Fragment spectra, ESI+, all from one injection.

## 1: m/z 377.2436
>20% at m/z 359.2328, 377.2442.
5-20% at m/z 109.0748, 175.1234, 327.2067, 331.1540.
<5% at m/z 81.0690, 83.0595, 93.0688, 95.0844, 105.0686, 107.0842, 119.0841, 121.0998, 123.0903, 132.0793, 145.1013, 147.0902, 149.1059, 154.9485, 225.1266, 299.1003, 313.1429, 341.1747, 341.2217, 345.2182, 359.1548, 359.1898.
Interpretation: Ion C21H33N2O4+, likely [M+H]+ of C21H32N2O4; structure open. tR 6.4 min.
Annotated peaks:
- 145.1013 C11H13+
- 175.1234 C11H15N2+
- 327.2067 C20H27N2O2+ (loss of CH6O2)
- 345.2182 C20H29N2O3+ (loss of CH4O)
- 359.2328 C21H31N2O3+ (loss of H2O)
- 377.2442 C21H33N2O4+ (precursor)

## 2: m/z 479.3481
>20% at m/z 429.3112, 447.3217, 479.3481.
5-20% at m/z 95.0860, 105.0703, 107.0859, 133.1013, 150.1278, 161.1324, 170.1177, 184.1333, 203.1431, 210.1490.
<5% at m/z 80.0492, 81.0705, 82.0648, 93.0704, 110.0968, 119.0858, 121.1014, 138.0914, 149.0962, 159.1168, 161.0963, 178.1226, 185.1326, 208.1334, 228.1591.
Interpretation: Ion C27H47N2O5+, likely [M+H]+ of C27H46N2O5; structure open. tR 6.5 min.
Annotated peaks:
- 82.0648 C5H8N+
- 93.0704 C7H9+
- 95.0860 C7H11+
- 105.0703 C8H9+
- 107.0859 C8H11+
- 110.0968 C7H12N+
- 119.0858 C9H11+
- 121.1014 C9H13+
- 138.0914 C8H12NO+
- 150.1278 C10H16N+
- 161.0963 C11H13O+
- 161.1324 C12H17+
- 170.1177 C9H16NO2+
- 184.1333 C10H18NO2+
- 185.1326 C14H17+
- 203.1431 C14H19O+
- 210.1490 C12H20NO2+
- 429.3112 C26H41N2O3+ (loss of CH6O2)
- 447.3217 C26H43N2O4+ (loss of CH4O)
- 479.3481 C27H47N2O5+ (precursor)

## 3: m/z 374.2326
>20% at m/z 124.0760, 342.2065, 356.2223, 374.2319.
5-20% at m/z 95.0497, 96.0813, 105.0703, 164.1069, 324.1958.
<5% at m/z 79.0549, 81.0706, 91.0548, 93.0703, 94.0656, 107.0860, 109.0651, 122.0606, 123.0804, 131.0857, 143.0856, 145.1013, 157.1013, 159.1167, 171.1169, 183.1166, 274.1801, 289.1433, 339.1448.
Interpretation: Ion C22H32NO4+, likely [M+H]+ of C22H31NO4; structure open. tR 6.5 min.
Annotated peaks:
- 79.0549 C6H7+
- 81.0706 C6H9+
- 91.0548 C7H7+
- 93.0703 C7H9+
- 94.0656 C6H8N+
- 95.0497 C6H7O+
- 96.0813 C6H10N+
- 105.0703 C8H9+
- 107.0860 C8H11+
- 109.0651 C7H9O+
- 122.0606 C7H8NO+
- 123.0804 C8H11O+
- 124.0760 C7H10NO+
- 131.0857 C10H11+
- 143.0856 C11H11+
- 145.1013 C11H13+
- 157.1013 C12H13+
- 159.1167 C12H15+
- 164.1069 C10H14NO+
- 171.1169 C13H15+
- 183.1166 C14H15+
- 274.1801 C17H24NO2+
- 289.1433 C17H21O4+ (loss of C5H11N)
- 324.1958 C21H26NO2+ (loss of CH6O2)
- 342.2065 C21H28NO3+ (loss of CH4O)
- 356.2223 C22H30NO3+ (loss of H2O)
- 374.2319 C22H32NO4+ (precursor)

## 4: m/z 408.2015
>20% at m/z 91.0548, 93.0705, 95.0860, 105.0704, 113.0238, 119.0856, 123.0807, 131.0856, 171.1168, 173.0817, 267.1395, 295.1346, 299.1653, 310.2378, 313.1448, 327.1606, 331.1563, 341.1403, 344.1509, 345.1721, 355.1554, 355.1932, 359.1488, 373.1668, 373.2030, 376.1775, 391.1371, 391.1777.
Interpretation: The ion is C21H30NO7+. tR 6.7 min.
Annotated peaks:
- 91.0548 C7H7+
- 93.0705 C7H9+
- 95.0860 C7H11+
- 105.0704 C8H9+
- 113.0238 C5H5O3+
- 119.0856 C9H11+
- 123.0807 C8H11O+
- 131.0856 C10H11+
- 171.1168 C13H15+
- 173.0817 C8H13O4+
- 267.1395 C18H19O2+
- 295.1346 C19H19O3+
- 299.1653 C19H23O3+
- 313.1448 C19H21O4+ (loss of C2H9NO3)
- 327.1606 C20H23O4+ (loss of CH7NO3)
- 331.1563 C19H23O5+ (loss of C2H7NO2)
- 341.1403 C20H21O5+ (loss of CH9NO2)
- 344.1509 C19H22NO5+ (loss of C2H8O2)
- 345.1721 C20H25O5+ (loss of CH5NO2)
- 355.1554 C21H23O5+ (loss of 2 H2O + NH3)
- 359.1488 C20H23O6+ (loss of CH7NO)
- 373.1668 C21H25O6+ (loss of H2O + NH3)
- 376.1775 C20H26NO6+ (loss of CH4O)
- 391.1777 C21H27O7+ (loss of NH3)

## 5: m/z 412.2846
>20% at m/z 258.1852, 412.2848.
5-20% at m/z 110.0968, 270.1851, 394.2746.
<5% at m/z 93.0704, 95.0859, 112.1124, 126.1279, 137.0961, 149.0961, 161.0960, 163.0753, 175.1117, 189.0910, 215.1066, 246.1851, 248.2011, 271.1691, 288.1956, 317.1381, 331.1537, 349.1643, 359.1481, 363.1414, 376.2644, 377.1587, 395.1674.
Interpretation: The ion is C26H38NO3+. tR 6.7 min.
Annotated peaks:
- 93.0704 C7H9+
- 110.0968 C7H12N+
- 137.0961 C9H13O+
- 163.0753 C10H11O2+
- 189.0910 C12H13O2+
- 258.1852 C17H24NO+
- 270.1851 C18H24NO+
- 288.1956 C18H26NO2+
- 394.2746 C26H36NO2+ (loss of H2O)
- 412.2848 C26H38NO3+ (precursor)

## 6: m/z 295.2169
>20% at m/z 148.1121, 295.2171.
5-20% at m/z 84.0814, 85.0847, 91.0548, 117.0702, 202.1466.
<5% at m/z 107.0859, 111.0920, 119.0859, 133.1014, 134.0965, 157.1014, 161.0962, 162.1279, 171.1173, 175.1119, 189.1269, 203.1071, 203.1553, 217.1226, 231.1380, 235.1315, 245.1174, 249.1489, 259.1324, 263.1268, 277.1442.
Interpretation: The ion is C20H27N2+. tR 6.7 min.
Annotated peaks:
- 84.0814 C5H10N+
- 91.0548 C7H7+
- 107.0859 C8H11+
- 111.0920 C6H11N2+
- 117.0702 C9H9+
- 119.0859 C9H11+
- 134.0965 C9H12N+
- 148.1121 C10H14N+
- 157.1014 C12H13+
- 162.1279 C11H16N+
- 171.1173 C13H15+
- 202.1466 C13H18N2+•
- 203.1553 C13H19N2+ (loss of C7H8)
- 295.2171 C20H27N2+ (precursor)

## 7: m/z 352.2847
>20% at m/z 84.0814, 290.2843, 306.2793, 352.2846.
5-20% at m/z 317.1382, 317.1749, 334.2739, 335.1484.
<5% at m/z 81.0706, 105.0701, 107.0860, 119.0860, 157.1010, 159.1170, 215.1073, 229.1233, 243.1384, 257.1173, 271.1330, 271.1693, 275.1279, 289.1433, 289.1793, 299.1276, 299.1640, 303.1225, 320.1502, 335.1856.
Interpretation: The ion is C21H38NO3+. tR 6.8 min.
Annotated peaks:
- 84.0814 C5H10N+
- 290.2843 C20H36N+ (loss of CH2O3)
- 306.2793 C20H36NO+ (loss of CH2O2)
- 334.2739 C21H36NO2+ (loss of H2O)
- 352.2846 C21H38NO3+ (precursor)

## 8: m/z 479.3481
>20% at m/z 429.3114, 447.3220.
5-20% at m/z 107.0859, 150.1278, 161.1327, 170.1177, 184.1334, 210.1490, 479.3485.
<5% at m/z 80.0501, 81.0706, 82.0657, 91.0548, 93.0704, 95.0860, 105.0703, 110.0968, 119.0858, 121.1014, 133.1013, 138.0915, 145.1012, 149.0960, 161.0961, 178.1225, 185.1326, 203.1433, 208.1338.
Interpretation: Ion C27H47N2O5+, likely [M+H]+ of C27H46N2O5; structure open. tR 6.8 min.
Annotated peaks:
- 93.0704 C7H9+
- 95.0860 C7H11+
- 105.0703 C8H9+
- 107.0859 C8H11+
- 138.0915 C8H12NO+
- 150.1278 C10H16N+
- 161.1327 C12H17+
- 170.1177 C9H16NO2+
- 184.1334 C10H18NO2+
- 203.1433 C14H19O+
- 210.1490 C12H20NO2+
- 429.3114 C26H41N2O3+ (loss of CH6O2)
- 447.3220 C26H43N2O4+ (loss of CH4O)
- 479.3485 C27H47N2O5+ (precursor)

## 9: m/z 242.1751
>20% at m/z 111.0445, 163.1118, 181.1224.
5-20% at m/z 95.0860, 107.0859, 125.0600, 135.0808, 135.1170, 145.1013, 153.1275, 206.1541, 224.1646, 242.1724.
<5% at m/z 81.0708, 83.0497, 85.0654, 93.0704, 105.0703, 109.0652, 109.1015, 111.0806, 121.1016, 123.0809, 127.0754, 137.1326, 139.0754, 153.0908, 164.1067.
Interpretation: The ion is C13H24NO3+. tR 6.9 min.
Annotated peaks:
- 93.0704 C7H9+
- 95.0860 C7H11+
- 107.0859 C8H11+
- 111.0445 C6H7O2+
- 125.0600 C7H9O2+
- 135.1170 C10H15+
- 145.1013 C11H13+ (loss of C2H11NO3)
- 153.1275 C10H17O+ (loss of C3H7NO2)
- 163.1118 C11H15O+ (loss of C2H9NO2)
- 181.1224 C11H17O2+ (loss of C2H7NO)
- 206.1541 C13H20NO+ (loss of 2 H2O)
- 224.1646 C13H22NO2+ (loss of H2O)

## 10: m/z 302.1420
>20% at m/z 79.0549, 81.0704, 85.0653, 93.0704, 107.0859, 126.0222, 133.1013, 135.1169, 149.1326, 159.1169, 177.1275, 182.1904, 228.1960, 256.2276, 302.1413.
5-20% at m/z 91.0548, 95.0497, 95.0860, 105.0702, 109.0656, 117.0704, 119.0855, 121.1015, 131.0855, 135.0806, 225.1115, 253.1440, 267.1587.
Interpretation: The ion is C14H24NO4S+. tR 7.0 min.
Annotated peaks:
- 79.0549 C6H7+
- 81.0704 C6H9+
- 85.0653 C5H9O+
- 91.0548 C7H7+
- 93.0704 C7H9+
- 95.0497 C6H7O+
- 95.0860 C7H11+
- 105.0702 C8H9+
- 107.0859 C8H11+
- 109.0656 C7H9O+
- 117.0704 C9H9+
- 119.0855 C9H11+
- 121.1015 C9H13+
- 126.0222 C2H8NO3S+
- 131.0855 C10H11+
- 135.0806 C9H11O+
- 135.1169 C10H15+
- 149.1326 C11H17+
- 159.1169 C12H15+
- 177.1275 C12H17O+
- 182.1904 C12H24N+
- 253.1440 C14H21O4+ (loss of H3NS)
- 302.1413 C14H24NO4S+ (precursor)

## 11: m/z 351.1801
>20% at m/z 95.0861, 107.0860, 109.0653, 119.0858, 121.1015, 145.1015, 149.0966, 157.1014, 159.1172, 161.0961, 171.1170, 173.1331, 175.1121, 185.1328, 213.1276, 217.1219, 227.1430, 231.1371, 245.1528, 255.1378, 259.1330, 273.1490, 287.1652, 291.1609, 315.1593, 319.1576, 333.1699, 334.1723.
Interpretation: Not annotated. tR 7.0 min.

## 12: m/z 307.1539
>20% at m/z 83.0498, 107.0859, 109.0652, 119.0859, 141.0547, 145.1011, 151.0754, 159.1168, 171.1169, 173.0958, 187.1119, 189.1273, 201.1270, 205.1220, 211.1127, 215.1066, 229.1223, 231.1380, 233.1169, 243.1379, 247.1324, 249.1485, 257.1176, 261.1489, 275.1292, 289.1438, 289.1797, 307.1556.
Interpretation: The ion is C17H23O5+. tR 7.1 min.
Annotated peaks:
- 83.0498 C5H7O+
- 107.0859 C8H11+
- 109.0652 C7H9O+
- 119.0859 C9H11+
- 141.0547 C7H9O3+
- 145.1011 C11H13+
- 151.0754 C9H11O2+
- 159.1168 C12H15+
- 171.1169 C13H15+
- 173.0958 C12H13O+
- 187.1119 C13H15O+
- 189.1273 C13H17O+
- 205.1220 C13H17O2+
- 211.1127 C15H15O+ (loss of C2H8O4)
- 215.1066 C14H15O2+ (loss of C3H8O3)
- 229.1223 C15H17O2+ (loss of C2H6O3)
- 231.1380 C15H19O2+ (loss of C2H4O3)
- 243.1379 C16H19O2+ (loss of CH2O2 + H2O)
- 249.1485 C15H21O3+ (loss of C2H2O2)
- 257.1176 C16H17O3+ (loss of CH6O2)
- 261.1489 C16H21O3+ (loss of CH2O2)
- 275.1292 C16H19O4+ (loss of CH4O)
- 289.1438 C17H21O4+ (loss of H2O)
- 307.1556 C17H23O5+ (precursor)
Chance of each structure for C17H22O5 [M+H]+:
- Tenulin, CC1CC2OC(=O)C3(C)C2C(OC3(C)O)C2(C)C(=O)C=CC12: 0.12
- none of these: 0.88

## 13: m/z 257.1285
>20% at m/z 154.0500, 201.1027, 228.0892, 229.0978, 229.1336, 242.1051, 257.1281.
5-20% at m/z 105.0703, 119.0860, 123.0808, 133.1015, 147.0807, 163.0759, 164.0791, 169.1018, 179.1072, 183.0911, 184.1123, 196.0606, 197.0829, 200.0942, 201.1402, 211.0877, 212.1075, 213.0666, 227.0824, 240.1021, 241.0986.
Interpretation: The ion is C15H17N2O2+. tR 7.3 min.
Annotated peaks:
- 105.0703 C8H9+
- 119.0860 C9H11+
- 123.0808 C8H11O+
- 147.0807 C10H11O+
- 163.0759 C10H11O2+ (loss of C5H6N2)
- 169.1018 C13H13+ (loss of C2H4N2O2)
- 179.1072 C11H15O2+ (loss of C4H2N2)
- 184.1123 C13H14N+ (loss of C2H3NO2)
- 200.0942 C12H12N2O+•
- 201.1027 C12H13N2O+ (loss of C3H4O)
- 201.1402 C13H17N2+ (loss of C2O2)
- 211.0877 C13H11N2O+ (loss of C2H6O)
- 212.1075 C14H14NO+ (loss of CH3NO)
- 213.0666 C12H9N2O2+ (loss of C3H8)
- 227.0824 C13H11N2O2+ (loss of C2H6)
- 228.0892 C13H12N2O2+•
- 229.0978 C13H13N2O2+ (loss of C2H4)
- 229.1336 C14H17N2O+ (loss of CO)
- 240.1021 C15H14NO2+ (loss of NH3)
- 241.0986 C14H13N2O2+ (loss of CH4)
- 242.1051 C14H14N2O2+•
- 257.1281 C15H17N2O2+ (precursor)

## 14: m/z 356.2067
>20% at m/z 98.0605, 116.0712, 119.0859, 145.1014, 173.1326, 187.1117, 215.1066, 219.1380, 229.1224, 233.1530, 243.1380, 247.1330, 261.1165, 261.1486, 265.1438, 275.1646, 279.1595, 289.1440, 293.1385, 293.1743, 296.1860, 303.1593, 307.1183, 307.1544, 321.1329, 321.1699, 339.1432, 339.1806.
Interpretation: The ion is C18H30NO6+. tR 7.5 min.
Annotated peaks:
- 119.0859 C9H11+
- 145.1014 C11H13+
- 173.1326 C13H17+
- 187.1117 C13H15O+
- 219.1380 C14H19O2+
- 229.1224 C15H17O2+
- 243.1380 C16H19O2+
- 247.1330 C15H19O3+
- 261.1486 C16H21O3+ (loss of C2H9NO3)
- 265.1438 C15H21O4+ (loss of C3H9NO2)
- 275.1646 C17H23O3+ (loss of CH7NO3)
- 279.1595 C16H23O4+ (loss of C2H7NO2)
- 289.1440 C17H21O4+ (loss of CH9NO2)
- 293.1385 C16H21O5+ (loss of C2H9NO)
- 296.1860 C16H26NO4+ (loss of C2H4O2)
- 303.1593 C18H23O4+ (loss of 2 H2O + NH3)
- 307.1544 C17H23O5+ (loss of CH7NO)
- 321.1699 C18H25O5+ (loss of H2O + NH3)
- 339.1806 C18H27O6+ (loss of NH3)

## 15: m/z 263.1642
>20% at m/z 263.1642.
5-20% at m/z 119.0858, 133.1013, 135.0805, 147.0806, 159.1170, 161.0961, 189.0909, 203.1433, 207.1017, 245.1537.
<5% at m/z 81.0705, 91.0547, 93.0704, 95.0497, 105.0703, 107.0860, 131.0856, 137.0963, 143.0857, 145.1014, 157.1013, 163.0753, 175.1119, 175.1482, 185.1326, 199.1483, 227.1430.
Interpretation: Level 3: related to the [M+H]+ ion of Terrecyclic Acid, C=C1C(=O)CC2C3CCC(C(=O)O)C12CC3(C)C, with +CH2 (+14.0157 Da). So [M+H]+ of C16H22O3. The formula is firmer than the structure. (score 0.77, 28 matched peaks). tR 7.6 min.
Annotated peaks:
- 93.0704 C7H9+
- 105.0703 C8H9+
- 107.0860 C8H11+
- 119.0858 C9H11+
- 131.0856 C10H11+
- 137.0963 C9H13O+
- 143.0857 C11H11+
- 145.1014 C11H13+
- 147.0806 C10H11O+
- 157.1013 C12H13+
- 159.1170 C12H15+
- 161.0961 C11H13O+
- 175.1119 C12H15O+ (loss of C4H8O2)
- 175.1482 C13H19+ (loss of C3H4O3)
- 185.1326 C14H17+ (loss of C2H6O3)
- 189.0909 C12H13O2+ (loss of C4H10O)
- 199.1483 C15H19+ (loss of CH2O2 + H2O)
- 203.1433 C14H19O+ (loss of C2H4O2)
- 207.1017 C12H15O3+ (loss of C4H8)
- 227.1430 C16H19O+ (loss of 2 H2O)
- 245.1537 C16H21O2+ (loss of H2O)
- 263.1642 C16H23O3+ (precursor)

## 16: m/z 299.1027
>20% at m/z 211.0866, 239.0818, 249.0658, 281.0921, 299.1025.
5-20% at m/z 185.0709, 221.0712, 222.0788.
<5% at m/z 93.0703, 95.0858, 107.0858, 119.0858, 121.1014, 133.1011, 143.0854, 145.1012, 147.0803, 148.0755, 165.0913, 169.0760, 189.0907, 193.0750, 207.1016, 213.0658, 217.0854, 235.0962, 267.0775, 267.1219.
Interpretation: The ion is C16H15N2O4+. Likely class: Harmala alkaloids. tR 7.6 min.
Annotated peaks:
- 169.0760 C11H9N2+
- 185.0709 C11H9N2O+
- 211.0866 C13H11N2O+ (loss of C3H4O3)
- 221.0712 C14H9N2O+ (loss of C2H6O3)
- 222.0788 C14H10N2O+•
- 239.0818 C14H11N2O2+ (loss of C2H4O2)
- 249.0658 C15H9N2O2+ (loss of CH6O2)
- 281.0921 C16H13N2O3+ (loss of H2O)
- 299.1025 C16H15N2O4+ (precursor)

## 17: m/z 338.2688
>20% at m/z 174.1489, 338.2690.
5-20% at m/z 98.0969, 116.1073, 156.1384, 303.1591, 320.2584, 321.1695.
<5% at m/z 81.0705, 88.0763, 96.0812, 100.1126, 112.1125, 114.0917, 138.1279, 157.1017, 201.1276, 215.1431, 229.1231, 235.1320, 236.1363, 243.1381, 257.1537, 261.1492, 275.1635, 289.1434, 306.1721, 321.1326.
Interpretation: Ion C20H36NO3+, likely [M+H]+ of C20H35NO3; structure open. tR 7.9 min.
Annotated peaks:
- 81.0705 C6H9+
- 88.0763 C4H10NO+
- 96.0812 C6H10N+
- 98.0969 C6H12N+
- 100.1126 C6H14N+
- 112.1125 C7H14N+
- 114.0917 C6H12NO+
- 116.1073 C6H14NO+
- 156.1384 C9H18NO+
- 174.1489 C9H20NO2+
- 320.2584 C20H34NO2+ (loss of H2O)
- 338.2690 C20H36NO3+ (precursor)

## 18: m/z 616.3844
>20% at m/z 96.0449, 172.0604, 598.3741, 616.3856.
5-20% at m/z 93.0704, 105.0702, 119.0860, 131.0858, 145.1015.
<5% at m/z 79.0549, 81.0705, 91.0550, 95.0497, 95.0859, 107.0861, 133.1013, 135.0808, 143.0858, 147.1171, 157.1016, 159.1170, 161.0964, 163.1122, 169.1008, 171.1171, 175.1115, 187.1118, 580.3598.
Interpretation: The ion is C35H54NO8+. tR 7.9 min.
Annotated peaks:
- 79.0549 C6H7+
- 91.0550 C7H7+
- 93.0704 C7H9+
- 95.0497 C6H7O+
- 96.0449 C5H6NO+
- 105.0702 C8H9+
- 107.0861 C8H11+
- 119.0860 C9H11+
- 131.0858 C10H11+
- 145.1015 C11H13+
- 172.0604 C7H10NO4+
- 598.3741 C35H52NO7+ (loss of H2O)
- 616.3856 C35H54NO8+ (precursor)

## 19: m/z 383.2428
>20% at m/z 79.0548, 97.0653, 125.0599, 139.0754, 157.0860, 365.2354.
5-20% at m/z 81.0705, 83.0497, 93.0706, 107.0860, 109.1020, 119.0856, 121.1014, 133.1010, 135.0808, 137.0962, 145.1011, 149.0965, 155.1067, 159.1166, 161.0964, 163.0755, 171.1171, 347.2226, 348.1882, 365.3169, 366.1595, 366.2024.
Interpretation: The ion is C21H35O6+. tR 7.9 min.
Annotated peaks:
- 79.0548 C6H7+
- 81.0705 C6H9+
- 83.0497 C5H7O+
- 93.0706 C7H9+
- 97.0653 C6H9O+
- 107.0860 C8H11+
- 109.1020 C8H13+
- 119.0856 C9H11+
- 121.1014 C9H13+
- 125.0599 C7H9O2+
- 135.0808 C9H11O+
- 137.0962 C9H13O+
- 139.0754 C8H11O2+
- 145.1011 C11H13+
- 149.0965 C10H13O+
- 155.1067 C9H15O2+
- 157.0860 C8H13O3+
- 159.1166 C12H15+
- 161.0964 C11H13O+
- 163.0755 C10H11O2+
- 171.1171 C13H15+
- 347.2226 C21H31O4+ (loss of 2 H2O)

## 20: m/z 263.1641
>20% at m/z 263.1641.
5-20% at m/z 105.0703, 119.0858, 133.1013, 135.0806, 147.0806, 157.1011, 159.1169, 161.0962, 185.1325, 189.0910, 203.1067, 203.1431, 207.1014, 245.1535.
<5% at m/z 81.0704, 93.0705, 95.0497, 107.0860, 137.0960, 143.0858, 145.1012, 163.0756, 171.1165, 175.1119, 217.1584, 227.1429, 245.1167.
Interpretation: Level 3: related to the [M+H]+ ion of Damsin, C=C1C(=O)OC2C1CCC(C)C1CCC(=O)C12C, with +CH2 (+14.0157 Da). So [M+H]+ of C16H22O3. The scaffold is a hypothesis. tR 8.0 min.
Annotated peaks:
- 81.0704 C6H9+
- 93.0705 C7H9+
- 105.0703 C8H9+
- 107.0860 C8H11+
- 119.0858 C9H11+
- 135.0806 C9H11O+
- 137.0960 C9H13O+
- 143.0858 C11H11+
- 145.1012 C11H13+
- 147.0806 C10H11O+
- 157.1011 C12H13+
- 159.1169 C12H15+
- 161.0962 C11H13O+
- 171.1165 C13H15+ (loss of C3H8O3)
- 175.1119 C12H15O+ (loss of C4H8O2)
- 185.1325 C14H17+ (loss of C2H6O3)
- 189.0910 C12H13O2+ (loss of C4H10O)
- 203.1067 C13H15O2+ (loss of C3H8O)
- 203.1431 C14H19O+ (loss of C2H4O2)
- 227.1429 C16H19O+ (loss of 2 H2O)
- 245.1535 C16H21O2+ (loss of H2O)
- 263.1641 C16H23O3+ (precursor)

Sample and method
Source given for the study: environmental samples
Instrument: Q Exactive
Material: seawater dissolved organic matter
Setting: California Current Ecosystem, open ocean
Extract: solid-phase extraction, PPL cartridge
Study: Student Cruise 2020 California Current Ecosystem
